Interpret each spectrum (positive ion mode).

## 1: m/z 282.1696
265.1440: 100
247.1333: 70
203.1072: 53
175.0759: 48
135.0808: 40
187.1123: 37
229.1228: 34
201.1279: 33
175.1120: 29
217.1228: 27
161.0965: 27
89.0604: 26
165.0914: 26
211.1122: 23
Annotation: C15H24NO4+; most likely C15H20O4 as [M+NH4]+. No structure assigned. tR 9.9 min.
Fragment ions: 135.0808 C9H11O+; 161.0965 C11H13O+; 165.0914 C10H13O2+; 175.1120 C12H15O+; 187.1123 C13H15O+; 201.1279 C14H17O+; 203.1072 C13H15O2+; 211.1122 C15H15O+; 217.1228 C14H17O2+; 229.1228 C15H17O2+; 247.1333 C15H19O3+; 265.1440 C15H21O4+

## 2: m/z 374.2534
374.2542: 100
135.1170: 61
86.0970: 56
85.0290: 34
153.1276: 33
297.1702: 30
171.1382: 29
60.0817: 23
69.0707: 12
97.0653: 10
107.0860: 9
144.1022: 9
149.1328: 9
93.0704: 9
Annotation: Fragments are those of a acylcarnitine. Mass fits CAR 12:1;O2, C19H35NO6, as [M+H]+. tR 9.9 min.
Fragment ions: 60.0817 C3H10N+; 69.0707 C5H9+; 85.0290 C4H5O2+; 86.0970 C5H12N+; 93.0704 C7H9+; 97.0653 C6H9O+; 107.0860 C8H11+; 135.1170 C10H15+; 144.1022 C7H14NO2+; 149.1328 C11H17+; 153.1276 C10H17O+; 171.1382 C10H19O2+; 297.1702 C16H25O5+; 374.2542 C19H36NO6+ (precursor)

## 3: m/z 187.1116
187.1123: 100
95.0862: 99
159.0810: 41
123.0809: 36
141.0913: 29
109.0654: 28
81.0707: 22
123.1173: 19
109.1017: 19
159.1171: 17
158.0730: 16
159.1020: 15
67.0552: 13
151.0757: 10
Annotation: Ion formula probably C13H15O+. Possibly an in-source product of scan 1. tR 9.9 min.
Fragment ions: 67.0552 C5H7+; 81.0707 C6H9+; 95.0862 C7H11+; 109.0654 C7H9O+; 123.0809 C8H11O+; 158.0730 C11H10O+•; 159.0810 C11H11O+; 159.1171 C12H15+; 187.1123 C13H15O+ (precursor)

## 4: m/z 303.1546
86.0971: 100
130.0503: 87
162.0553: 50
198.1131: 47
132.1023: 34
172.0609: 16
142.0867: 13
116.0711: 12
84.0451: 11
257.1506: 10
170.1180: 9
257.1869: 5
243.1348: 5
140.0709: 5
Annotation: C13H23N2O6+; most likely C13H22N2O6 as [M+H]+. No structure assigned. Class: Carboxylic acids and derivatives. tR 9.9 min.
Fragment ions: 84.0451 C4H6NO+; 86.0971 C5H12N+; 116.0711 C5H10NO2+; 130.0503 C5H8NO3+; 132.1023 C6H14NO2+; 140.0709 C7H10NO2+; 142.0867 C7H12NO2+; 162.0553 C9H8NO2+; 170.1180 C9H16NO2+; 172.0609 C7H10NO4+; 198.1131 C10H16NO3+; 243.1348 C11H19N2O4+; 257.1506 C12H21N2O4+
Ranked candidates for C13H22N2O6 [M+H]+: CC(=O)NC(CCC(=O)NC(CC(C)C)C(=O)O)C(=O)O (in silico) (0.19); none of these (0.81)

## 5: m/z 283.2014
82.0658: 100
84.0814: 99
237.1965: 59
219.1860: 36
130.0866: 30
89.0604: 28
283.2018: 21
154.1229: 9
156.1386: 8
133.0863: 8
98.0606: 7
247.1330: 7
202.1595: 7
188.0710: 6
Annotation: Composition C15H27N2O3+; not identified further. tR 9.9 min.
Fragment ions: 82.0658 C5H8N+; 84.0814 C5H10N+; 98.0606 C5H8NO+; 130.0866 C6H12NO2+; 154.1229 C9H16NO+; 156.1386 C9H18NO+; 202.1595 C14H20N+; 219.1860 C14H23N2+; 237.1965 C14H25N2O+; 283.2018 C15H27N2O3+ (precursor)

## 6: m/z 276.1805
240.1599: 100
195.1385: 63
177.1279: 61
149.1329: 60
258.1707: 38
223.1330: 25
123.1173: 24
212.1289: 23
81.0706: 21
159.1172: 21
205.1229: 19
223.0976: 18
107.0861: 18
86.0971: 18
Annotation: Composition C13H26NO5+; not identified further. tR 9.9 min.
Fragment ions: 81.0706 C6H9+; 86.0971 C5H12N+; 107.0861 C8H11+; 123.1173 C9H15+; 149.1329 C11H17+; 159.1172 C12H15+; 177.1279 C12H17O+; 195.1385 C12H19O2+; 205.1229 C13H17O2+; 212.1289 C11H18NO3+; 223.1330 C13H19O3+; 240.1599 C13H22NO3+; 258.1707 C13H24NO4+

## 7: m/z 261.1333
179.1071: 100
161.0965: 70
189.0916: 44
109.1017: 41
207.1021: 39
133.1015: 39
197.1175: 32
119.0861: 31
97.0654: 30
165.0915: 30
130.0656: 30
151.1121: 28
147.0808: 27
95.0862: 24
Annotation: Formula C12H20O6 ([M+H]+), rings plus double bonds: 3. No structure assigned. tR 9.9 min.
Fragment ions: 95.0862 C7H11+; 97.0654 C6H9O+; 109.1017 C8H13+; 119.0861 C9H11+; 133.1015 C10H13+; 147.0808 C10H11O+; 151.1121 C10H15O+; 161.0965 C11H13O+; 165.0915 C10H13O2+; 179.1071 C11H15O2+; 189.0916 C12H13O2+; 197.1175 C11H17O3+; 207.1021 C12H15O3+

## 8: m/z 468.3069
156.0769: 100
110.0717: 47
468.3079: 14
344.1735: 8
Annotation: C24H42N3O6+; most likely C24H41N3O6 as [M+H]+. No structure assigned. tR 9.9 min.
Fragment ions: 110.0717 C5H8N3+; 156.0769 C6H10N3O2+; 468.3079 C24H42N3O6+ (precursor)

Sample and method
Organism: Mus musculus
Mass spectrometer: Q-Exactive
Study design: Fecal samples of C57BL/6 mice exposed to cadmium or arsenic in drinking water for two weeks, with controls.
Run details: medium: drinking water; strain: C57BL/6; time: 2 weeks exposure; material: feces; method: nanoLC Q-Exactive positive DDA
Data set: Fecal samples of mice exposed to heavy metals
